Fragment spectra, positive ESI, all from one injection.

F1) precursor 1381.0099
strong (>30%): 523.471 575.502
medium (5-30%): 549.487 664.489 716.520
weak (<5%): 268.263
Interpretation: Unknown. RT = 18.9 min

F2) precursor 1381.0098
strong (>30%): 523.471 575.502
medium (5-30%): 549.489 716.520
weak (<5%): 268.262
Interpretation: No annotation. RT = 18.9 min

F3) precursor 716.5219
strong (>30%): 95.085 [C7H11+] 575.502 [C37H67O4+] 716.521 [C39H75NO8P+ precursor]
medium (5-30%): 81.069 [C6H9+] 83.085 [C6H11+] 97.101 [C7H13+] 109.101 [C8H13+] 121.101 [C9H13+] 251.236 [C17H31O+] 294.279 [C19H36NO+]
Interpretation: PE 34:2, C39H74NO8P, [M+H]+; phosphatidylethanolamine by its class-specific fragments. RT = 19.0 min

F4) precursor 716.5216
strong (>30%): 95.085 [C7H11+] 575.502 [C37H67O4+] 716.520 [C39H75NO8P+ precursor]
medium (5-30%): 81.069 [C6H9+] 83.085 [C6H11+] 97.101 [C7H13+] 109.101 [C8H13+] 135.116 [C10H15+] 251.236 [C17H31O+] 294.278 [C19H36NO+]
Interpretation: Lipid: PE 34:2 (C39H74NO8P, [M+H]+). Only the total of carbons and double bonds is known. RT = 19.0 min

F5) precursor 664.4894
strong (>30%): 523.472 [C33H63O4+] 524.475
medium (5-30%): 81.070 [C6H9+] 85.101 [C6H13+] 95.085 [C7H11+] 109.101 [C8H13+] 123.116 [C9H15+] 268.263 [C17H34NO+] 299.258 [C18H35O3+] 664.491 [C35H71NO8P+ precursor]
Interpretation: [M+H]+ of PE 30:0, C35H70NO8P (rule-based lipid annotation). Only the total of carbons and double bonds is known. RT = 18.8 min

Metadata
Species: Pleionea
Mass spectrometer: impact II
Preparation in this study: Cultures on agar or in broth extracted with 2:2:1 MeOH:EtOAc:H2O, wet or lyophilized; LC-MS/MS on a Bruker impact II QTOF.
Medium: broth
Extract: Lyophilized
Strain: CnH1-48
Title: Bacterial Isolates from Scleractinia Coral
